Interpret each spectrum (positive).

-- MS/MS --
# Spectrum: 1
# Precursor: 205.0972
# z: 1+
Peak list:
95.049 = 3
99.044 = 3
105.070 = 4
107.086 = 7
117.070 = 5
118.065 = 13 <C8H8N+ (loss of C3H5NO2)>
121.065 = 4
131.086 = 4
132.081 = 6 <C9H10N+ (loss of C2H3NO2)>
135.080 = 4
144.081 = 12 <C10H10N+ (loss of CH3NO2)>
145.065 = 4
145.102 = 7
146.060 = 100 <C9H8NO+ (loss of C2H5NO)>
147.080 = 6
159.080 = 5
159.092 = 8 <C10H11N2+ (loss of CH2O2)>
161.096 = 5
163.076 = 3
163.112 = 7
170.060 = 7 <C11H8NO+ (loss of H2O + NH3)>
177.091 = 3
187.028 = 10
187.073 = 8
187.112 = 6
188.071 = 99 <C11H10NO2+ (loss of NH3)>
Call: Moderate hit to Tryptophan, NC(Cc1c[nH]c2ccccc12)C(=O)O; C11H12N2O2 as [M+H]+. The formula is firmer than the structure. The isomer O=C(O)CNCc1c[nH]c2ccccc12 fits about as well. It comes off at 1.0 min.

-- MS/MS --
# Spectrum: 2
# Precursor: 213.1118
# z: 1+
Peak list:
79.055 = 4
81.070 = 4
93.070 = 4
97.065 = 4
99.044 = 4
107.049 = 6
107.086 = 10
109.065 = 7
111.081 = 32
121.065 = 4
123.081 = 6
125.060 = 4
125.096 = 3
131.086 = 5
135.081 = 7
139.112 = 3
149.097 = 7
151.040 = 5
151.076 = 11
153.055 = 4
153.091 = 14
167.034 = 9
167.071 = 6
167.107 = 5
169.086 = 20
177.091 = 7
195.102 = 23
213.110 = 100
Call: Unknown. It comes off at 1.2 min.

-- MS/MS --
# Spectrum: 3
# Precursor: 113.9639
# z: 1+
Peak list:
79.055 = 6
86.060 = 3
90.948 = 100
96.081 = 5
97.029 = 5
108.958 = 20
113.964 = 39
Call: Not annotated. It comes off at 1.2 min.

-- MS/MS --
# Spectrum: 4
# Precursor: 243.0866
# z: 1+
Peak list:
91.054 = 9 <C7H7+>
95.049 = 9 <C6H7O+>
107.050 = 5 <C7H7O+>
109.065 = 11 <C7H9O+>
119.050 = 5 <C8H7O+>
123.044 = 22 <C7H7O2+>
133.029 = 16 <C8H5O2+>
135.044 = 5 <C8H7O2+>
137.060 = 24 <C8H9O2+>
140.047 = 100 <C7H8O3+•>
147.044 = 9 <C9H7O2+ (loss of C2H8O4)>
155.070 = 96 <C8H11O3+ (loss of C3H4O3)>
163.039 = 4
165.055 = 28 <C9H9O3+ (loss of C2H6O3)>
171.066 = 4
173.081 = 3
179.070 = 14 <C10H11O3+ (loss of CH2O2 + H2O)>
180.042 = 21 <C9H8O4+•>
181.050 = 96 <C9H9O4+ (loss of C2H6O2)>
183.065 = 4
193.050 = 33 <C10H9O4+ (loss of CH6O2)>
195.065 = 22 <C10H11O4+ (loss of CH4O2)>
197.049 = 4
197.081 = 9 <C10H13O4+ (loss of CH2O2)>
207.066 = 34 <C11H11O4+ (loss of 2 H2O)>
215.059 = 8
225.076 = 20 <C11H13O5+ (loss of H2O)>
243.087 = 12 <C11H15O6+ (precursor)>
Call: Ion C11H15O6+, likely [M+H]+ of C11H14O6; structure open. Class: Organooxygen compounds. It comes off at 1.2 min.
Ranked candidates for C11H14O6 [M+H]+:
  2,3-dihydroxy-1-(4-hydroxy-3,5-dimethoxyphenyl)propan-1-one, COc1cc(C(=O)C(O)CO)cc(OC)c1O: 48%
  methyl 2-hydroxy-2-(4-hydroxy-3,5-dimethoxyphenyl)acetate, COC(=O)C(O)c1cc(OC)c(O)c(OC)c1: 4%
  not listed: 48%

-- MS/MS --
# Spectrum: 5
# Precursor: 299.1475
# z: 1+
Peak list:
80.091 = 1
87.044 = 4 <C4H7O2+>
88.048 = 1
95.049 = 1 <C6H7O+>
99.044 = 1 <C5H7O2+>
135.081 = 1 <C9H11O+>
159.964 = 1
167.070 = 1
197.079 = 1 <C8H14NaO4+>
223.094 = 1 <C10H16NaO4+ (loss of C3H8O2)>
239.149 = 1 <C10H23O6+ (loss of C3HNa)>
241.083 = 1
241.105 = 3 <C10H18NaO5+ (loss of C3H6O)>
251.126 = 13 <C12H20NaO4+ (loss of CH4O2)>
263.127 = 1
269.137 = 2 <C12H22NaO5+ (loss of CH2O)>
276.735 = 1
281.105 = 1
281.136 = 17 <C13H22NaO5+ (loss of H2O)>
299.147 = 100 <C13H24NaO6+ (precursor)>
Call: Ion C13H24NaO6+, likely [M+Na]+ of C13H24O6; structure open. It comes off at 1.5 min.

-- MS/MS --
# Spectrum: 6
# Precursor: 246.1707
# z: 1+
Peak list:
86.060 = 5 <C4H8NO+>
97.065 = 5 <C6H9O+>
99.044 = 35 <C5H7O2+>
115.076 = 18 <C6H11O2+>
127.076 = 6 <C7H11O2+>
143.071 = 4
187.097 = 100 <C9H15O4+ (loss of C3H9N)>
190.087 = 6
246.171 = 47 <C12H24NO4+ (precursor)>
Call: Best ion formula, uncertain: C12H24NO4+. Class: Organonitrogen compounds. It comes off at 1.1 min.

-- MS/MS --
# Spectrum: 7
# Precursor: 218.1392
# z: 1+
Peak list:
77.007 = 5
85.029 = 10 <C4H5O2+>
99.044 = 9 <C5H7O2+>
106.988 = 6
127.075 = 7 <C7H11O2+ (loss of C3H9NO2)>
130.966 = 5
144.067 = 6
165.091 = 15 <C10H13O2+ (loss of 2 H2O + NH3)>
183.102 = 100 <C10H15O3+ (loss of H2O + NH3)>
212.946 = 6
Call: Ion C10H20NO4+, likely [M+NH4]+ of C10H16O4; structure open. It comes off at 1.3 min.
Ranked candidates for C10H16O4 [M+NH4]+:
  6,9-dioxo-decanoic acid, CC(=O)CCC(=O)CCCCC(=O)O: 44%
  not listed: 56%

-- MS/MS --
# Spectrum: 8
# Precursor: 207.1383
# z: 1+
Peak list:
81.070 = 6 <C6H9+>
83.049 = 4 <C5H7O+>
93.070 = 6 <C7H9+>
95.049 = 6 <C6H7O+>
99.044 = 5 <C5H7O2+>
105.070 = 8 <C8H9+>
107.086 = 9 <C8H11+>
109.065 = 12 <C7H9O+ (loss of C6H10O)>
119.086 = 9 <C9H11+ (loss of C4H8O2)>
121.065 = 8 <C8H9O+ (loss of C5H10O)>
121.101 = 7 <C9H13+ (loss of C4H6O2)>
123.044 = 5 <C7H7O2+ (loss of C6H12)>
123.081 = 9 <C8H11O+ (loss of C5H8O)>
131.085 = 7 <C10H11+ (loss of C3H8O2)>
133.101 = 5 <C10H13+ (loss of C3H6O2)>
135.080 = 5 <C9H11O+ (loss of C4H8O)>
145.101 = 6 <C11H13+ (loss of C2H6O2)>
147.081 = 10 <C10H11O+ (loss of C3H8O)>
147.117 = 9 <C11H15+ (loss of C2H4O2)>
149.096 = 69 <C10H13O+ (loss of C3H6O)>
161.096 = 17 <C11H13O+ (loss of C2H6O)>
161.133 = 4 <C12H17+ (loss of CH2O2)>
165.091 = 6 <C10H13O2+ (loss of C3H6)>
165.128 = 9 <C11H17O+ (loss of C2H2O)>
179.107 = 7 <C11H15O2+ (loss of C2H4)>
189.091 = 7
189.128 = 11 <C13H17O+ (loss of H2O)>
207.138 = 100 <C13H19O2+ (precursor)>
Call: Ion formula C13H19O2+; adduct and structure open. It comes off at 1.5 min.
Ranked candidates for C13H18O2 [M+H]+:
  3,5,5-trimethyl-4-[(E)-3-oxobut-1-enyl]cyclohex-3-en-1-one, CC(=O)C=CC1=C(C)CC(=O)CC1(C)C: 10%
  4-Oxo-b-ionone, CC(=O)C=CC1=C(C)C(=O)CCC1(C)C: 5%
  not listed: 85%

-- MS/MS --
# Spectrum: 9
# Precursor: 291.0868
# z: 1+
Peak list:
119.049 = 3 <C8H7O+>
123.044 = 55 <C7H7O2+>
139.039 = 100 <C7H7O3+>
147.044 = 22 <C9H7O2+>
161.060 = 7 <C10H9O2+>
165.055 = 16 <C9H9O3+>
179.071 = 4 <C10H11O3+>
207.065 = 12 <C11H11O4+ (loss of C4H4O2)>
291.087 = 5 <C15H15O6+ (precursor)>
Call: C15H14O6, seen as [M+H]+. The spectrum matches epicatechin, Oc1cc(O)c2c(c1)OC(c1ccc(O)c(O)c1)C(O)C2 (MSI level 2). Could also be 3`,4,4`,5,7-Pentahydroxyflavan (Oc1cc(O)c2c(c1)OC(c1ccc(O)c(O)c1)CC2O). It comes off at 1.5 min.

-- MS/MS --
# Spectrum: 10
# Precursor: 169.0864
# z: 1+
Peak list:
79.054 = 9 <C6H7+ (loss of C3H6O3)>
81.070 = 42 <C6H9+ (loss of C3H4O3)>
83.050 = 5 <C5H7O+ (loss of C4H6O2)>
85.065 = 4 <C5H9O+ (loss of C4H4O2)>
91.054 = 6 <C7H7+ (loss of C2H6O3)>
93.070 = 5 <C7H9+ (loss of C2H4O3)>
95.049 = 14 <C6H7O+ (loss of C3H6O2)>
95.086 = 31 <C7H11+ (loss of C2H2O3)>
97.065 = 15 <C6H9O+ (loss of C3H4O2)>
99.044 = 29 <C5H7O2+ (loss of C4H6O)>
99.081 = 25 <C6H11O+ (loss of C3H2O2)>
105.070 = 11 <C8H9+ (loss of CH2O2 + H2O)>
107.086 = 6 <C8H11+ (loss of CH2O3)>
109.029 = 7 <C6H5O2+ (loss of C3H8O)>
109.065 = 100 <C7H9O+ (loss of C2H4O2)>
111.044 = 57 <C6H7O2+ (loss of C3H6O)>
111.081 = 17 <C7H11O+ (loss of C2H2O2)>
113.096 = 4 <C7H13O+ (loss of C2O2)>
123.081 = 69 <C8H11O+ (loss of CH2O2)>
125.060 = 9 <C7H9O2+ (loss of C2H4O)>
126.031 = 5
127.076 = 18 <C7H11O2+ (loss of C2H2O)>
133.065 = 5 <C9H9O+ (loss of 2 H2O)>
141.055 = 29 <C7H9O3+ (loss of C2H4)>
141.091 = 87 <C8H13O2+ (loss of CO)>
151.076 = 45 <C9H11O2+ (loss of H2O)>
161.049 = 5
169.086 = 54 <C9H13O3+ (precursor)>
Call: Ion formula C9H13O3+; adduct and structure open. It comes off at 0.9 min.

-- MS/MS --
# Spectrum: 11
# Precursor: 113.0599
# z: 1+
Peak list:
85.029 = 5 <C4H5O2+ (loss of C2H4)>
85.065 = 51 <C5H9O+ (loss of CO)>
89.951 = 2
95.013 = 3
95.049 = 74 <C6H7O+ (loss of H2O)>
95.086 = 7
101.052 = 5
110.058 = 3
113.060 = 100 <C6H9O2+ (precursor)>
Call: Ion C6H9O2+, likely [M+H]+ of C6H8O2; structure open. It comes off at 0.9 min.
Ranked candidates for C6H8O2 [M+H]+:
  3-Methyl-1,2-cyclopentanedione, CC1CCC(=O)C1=O: 13%
  4-methyl-2-oxopent-3-enal, CC(C)=CC(=O)C=O: 6%
  2-methylpent-2-enedial, CC(C=O)=CCC=O: 3%
  not listed: 78%

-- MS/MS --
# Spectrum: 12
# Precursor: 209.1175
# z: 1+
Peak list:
89.060 = 15
91.054 = 16 <C7H7+>
93.070 = 25 <C7H9+>
97.029 = 16 <C5H5O2+>
99.044 = 31 <C5H7O2+>
100.112 = 13
105.070 = 17 <C8H9+>
107.086 = 39 <C8H11+>
109.065 = 60 <C7H9O+>
111.080 = 14 <C7H11O+ (loss of C5H6O2)>
119.086 = 15 <C9H11+ (loss of C3H6O3)>
121.065 = 27 <C8H9O+ (loss of C4H8O2)>
121.102 = 22 <C9H13+ (loss of C3H4O3)>
123.080 = 44 <C8H11O+ (loss of C4H6O2)>
131.086 = 24 <C10H11+ (loss of C2H6O3)>
135.080 = 15 <C9H11O+ (loss of C3H6O2)>
145.101 = 16 <C11H13+ (loss of CH2O2 + H2O)>
149.060 = 21 <C9H9O2+ (loss of C3H8O)>
149.096 = 75 <C10H13O+ (loss of C2H4O2)>
151.076 = 100 <C9H11O2+ (loss of C3H6O)>
151.112 = 22 <C10H15O+ (loss of C2H2O2)>
163.076 = 21 <C10H11O2+ (loss of C2H6O)>
163.112 = 19 <C11H15O+ (loss of CH2O2)>
167.107 = 26 <C10H15O2+ (loss of C2H2O)>
177.055 = 34
191.070 = 16
191.107 = 38 <C12H15O2+ (loss of H2O)>
209.118 = 47 <C12H17O3+ (precursor)>
Call: Ion formula C12H17O3+; adduct and structure open. It comes off at 1.3 min.

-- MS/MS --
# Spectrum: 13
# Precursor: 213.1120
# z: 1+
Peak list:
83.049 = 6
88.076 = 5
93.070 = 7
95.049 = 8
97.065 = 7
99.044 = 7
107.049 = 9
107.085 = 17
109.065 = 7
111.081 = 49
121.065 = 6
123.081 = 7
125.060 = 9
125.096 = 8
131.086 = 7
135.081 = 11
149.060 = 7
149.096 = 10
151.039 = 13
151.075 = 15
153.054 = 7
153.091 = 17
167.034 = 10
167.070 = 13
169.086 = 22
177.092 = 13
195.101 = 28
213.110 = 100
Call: No confident match or formula. It comes off at 1.1 min.

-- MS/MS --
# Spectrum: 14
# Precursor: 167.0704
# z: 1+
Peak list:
79.054 = 15 <C6H7+ (loss of C3H4O3)>
81.070 = 19 <C6H9+ (loss of C3H2O3)>
91.054 = 19 <C7H7+ (loss of C2H4O3)>
93.070 = 25 <C7H9+ (loss of C2H2O3)>
95.049 = 14 <C6H7O+ (loss of C3H4O2)>
95.086 = 9 <C7H11+ (loss of C2O3)>
97.029 = 15 <C5H5O2+ (loss of C4H6O)>
97.065 = 15 <C6H9O+ (loss of C3H2O2)>
97.101 = 9
107.049 = 11 <C7H7O+ (loss of C2H4O2)>
107.086 = 43
108.045 = 11
109.065 = 49 <C7H9O+ (loss of C2H2O2)>
111.044 = 10 <C6H7O2+ (loss of C3H4O)>
111.081 = 10 <C7H11O+ (loss of C2O2)>
121.065 = 39 <C8H9O+ (loss of CH2O2)>
121.101 = 17
123.081 = 17 <C8H11O+ (loss of CO2)>
125.060 = 40 <C7H9O2+ (loss of C2H2O)>
125.096 = 25
131.086 = 10
139.039 = 16 <C7H7O3+ (loss of C2H4)>
139.076 = 17 <C8H11O2+ (loss of CO)>
149.024 = 13
149.060 = 100 <C9H9O2+ (loss of H2O)>
149.096 = 31
150.092 = 18
167.070 = 90 <C9H11O3+ (precursor)>
Call: Ion formula C9H11O3+; adduct and structure open. It comes off at 1.0 min.

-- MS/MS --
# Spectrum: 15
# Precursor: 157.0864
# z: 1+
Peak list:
83.049 = 5 <C5H7O+ (loss of C3H6O2)>
93.070 = 26 <C7H9+ (loss of CH2O2 + H2O)>
95.086 = 4 <C7H11+ (loss of CH2O3)>
97.065 = 44 <C6H9O+ (loss of C2H4O2)>
99.044 = 100 <C5H7O2+ (loss of C3H6O)>
111.044 = 4 <C6H7O2+ (loss of C2H6O)>
111.081 = 31 <C7H11O+ (loss of CH2O2)>
115.076 = 4 <C6H11O2+ (loss of C2H2O)>
139.076 = 22 <C8H11O2+ (loss of H2O)>
157.086 = 38 <C8H13O3+ (precursor)>
Call: Ion C8H13O3+, likely [M+H]+ of C8H12O3; structure open. It comes off at 1.1 min.
Ranked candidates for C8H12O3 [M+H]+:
  6-(2-oxopropyl)oxan-2-one, CC(=O)CC1CCCC(=O)O1: 19%
  3-(3-oxobutyl)oxolan-2-one, CC(=O)CCC1CCOC1=O: 10%
  CC(=O)CC1(C)CCC(=O)O1 (in silico): 5%
  not listed: 66%

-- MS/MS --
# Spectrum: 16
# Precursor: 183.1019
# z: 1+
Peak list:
81.070 = 5 <C6H9+>
93.070 = 5 <C7H9+ (loss of C3H6O3)>
95.049 = 5 <C6H7O+ (loss of C4H8O2)>
95.086 = 9 <C7H11+ (loss of C3H4O3)>
97.065 = 4 <C6H9O+ (loss of C4H6O2)>
99.044 = 100 <C5H7O2+ (loss of C5H8O)>
109.065 = 4
109.101 = 4
119.086 = 5 <C9H11+ (loss of CH2O2 + H2O)>
123.081 = 18 <C8H11O+ (loss of C2H4O2)>
125.060 = 11 <C7H9O2+ (loss of C3H6O)>
127.076 = 21 <C7H11O2+ (loss of C3H4O)>
133.029 = 4
137.096 = 13 <C9H13O+ (loss of CH2O2)>
141.091 = 9 <C8H13O2+ (loss of C2H2O)>
147.081 = 6 <C10H11O+ (loss of 2 H2O)>
155.107 = 23 <C9H15O2+ (loss of CO)>
165.091 = 19 <C10H13O2+ (loss of H2O)>
183.102 = 58 <C10H15O3+ (precursor)>
Call: Ion formula C10H15O3+; adduct and structure open. May be an in-source fragment. It comes off at 1.3 min.

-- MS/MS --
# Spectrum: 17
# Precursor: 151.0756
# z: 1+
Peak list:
79.055 = 13 <C6H7+ (loss of C3H4O2)>
81.034 = 10 <C5H5O+ (loss of C4H6O)>
81.070 = 21 <C6H9+ (loss of C3H2O2)>
89.060 = 6
91.054 = 17 <C7H7+ (loss of C2H4O2)>
93.070 = 16 <C7H9+ (loss of C2H2O2)>
95.049 = 19 <C6H7O+ (loss of C3H4O)>
95.086 = 52 <C7H11+ (loss of C2O2)>
103.054 = 4 <C8H7+ (loss of CH4O2)>
105.070 = 89 <C8H9+ (loss of CH2O2)>
107.086 = 12 <C8H11+ (loss of CO2)>
108.021 = 4
109.065 = 60 <C7H9O+ (loss of C2H2O)>
109.101 = 5
115.054 = 3
119.050 = 5 <C8H7O+ (loss of CH4O)>
123.045 = 7 <C7H7O2+ (loss of C2H4)>
123.081 = 100 <C8H11O+ (loss of CO)>
123.117 = 6
128.020 = 4
133.065 = 56 <C9H9O+ (loss of H2O)>
133.101 = 6
141.055 = 7
151.076 = 99 <C9H11O2+ (precursor)>
Call: Ion formula C9H11O2+; adduct and structure open. It comes off at 1.0 min.

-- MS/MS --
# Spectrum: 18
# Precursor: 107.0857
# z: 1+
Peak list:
79.055 = 60 <C6H7+ (loss of C2H4)>
91.054 = 100 <C7H7+ (loss of CH4)>
95.049 = 6
105.070 = 42
107.086 = 91 <C8H11+ (precursor)>
Call: Ion formula C8H11+; adduct and structure open. It comes off at 0.9 min.
Ranked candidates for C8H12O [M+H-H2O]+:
  2,5-dimethylcyclohexa-2,4-dien-1-ol, CC1=CC=C(C)C(O)C1: 7%
  1,5-dimethylcyclohexa-2,4-dien-1-ol, CC1=CC=CC(C)(O)C1: 6%
  1,4-dimethylcyclohexa-2,4-dien-1-ol, CC1=CCC(C)(O)C=C1: 5%
  not listed: 82%

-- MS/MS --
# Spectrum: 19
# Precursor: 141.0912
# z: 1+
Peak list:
79.055 = 10 <C6H7+ (loss of C2H6O2)>
81.070 = 85 <C6H9+ (loss of C2H4O2)>
85.029 = 53 <C4H5O2+ (loss of C4H8)>
85.065 = 3
93.070 = 5 <C7H9+ (loss of CH4O2)>
95.049 = 13 <C6H7O+ (loss of C2H6O)>
95.086 = 82 <C7H11+ (loss of CH2O2)>
97.065 = 100 <C6H9O+ (loss of C2H4O)>
99.044 = 6 <C5H7O2+ (loss of C3H6)>
99.081 = 10 <C6H11O+ (loss of C2H2O)>
105.070 = 4
113.060 = 3
113.096 = 6 <C7H13O+ (loss of CO)>
123.045 = 3
123.081 = 51 <C8H11O+ (loss of H2O)>
141.091 = 39 <C8H13O2+ (precursor)>
Call: Ion formula C8H13O2+; adduct and structure open. It comes off at 1.2 min.
Ranked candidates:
  3-(oxan-2-yl)propanoic acid, O=C(O)CCC1CCCCO1 as [M+H-H2O]+: 11%
  Dimedone, CC1(C)CC(=O)CC(=O)C1 as [M+H]+: 10%
  5-(1-hydroxy-2-methylpropyl)oxolan-2-one, CC(C)C(O)C1CCC(=O)O1 as [M+H-H2O]+: 6%
  not listed: 73%

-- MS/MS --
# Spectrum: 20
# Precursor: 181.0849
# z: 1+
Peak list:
79.054 = 3 <C6H7+>
83.049 = 7 <C5H7O+ (loss of C5H6O2)>
91.054 = 5 <C7H7+ (loss of C3H6O3)>
93.070 = 15 <C7H9+ (loss of C3H4O3)>
95.049 = 16 <C6H7O+ (loss of C4H6O2)>
95.086 = 2 <C7H11+ (loss of C3H2O3)>
97.065 = 5 <C6H9O+ (loss of C4H4O2)>
99.044 = 14 <C5H7O2+ (loss of C5H6O)>
107.049 = 2 <C7H7O+ (loss of C3H6O2)>
107.086 = 8 <C8H11+ (loss of C2H2O3)>
109.065 = 3 <C7H9O+ (loss of C3H4O2)>
111.044 = 2 <C6H7O2+ (loss of C4H6O)>
111.081 = 5 <C7H11O+ (loss of C3H2O2)>
117.070 = 4 <C9H9+ (loss of CH2O2 + H2O)>
121.065 = 13 <C8H9O+ (loss of C2H4O2)>
121.101 = 3
123.044 = 17 <C7H7O2+ (loss of C3H6O)>
123.080 = 2 <C8H11O+ (loss of C2H2O2)>
135.081 = 29 <C9H11O+ (loss of CH2O2)>
137.116 = 2
139.075 = 8 <C8H11O2+ (loss of C2H2O)>
141.055 = 9 <C7H9O3+ (loss of C3H4)>
145.065 = 2 <C10H9O+ (loss of 2 H2O)>
153.091 = 5 <C9H13O2+ (loss of CO)>
163.076 = 25 <C10H11O2+ (loss of H2O)>
163.112 = 3
171.065 = 4
181.086 = 100 <C10H13O3+ (precursor)>
Call: Ion formula C10H13O3+; adduct and structure open. It comes off at 1.1 min.

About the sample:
Species named by the depositors: Homo sapiens
Acquired on: Q Exactive
Extract: ethanol
Material: surface swab
Setting: house
Dataset: Homechem LCMS data
Repository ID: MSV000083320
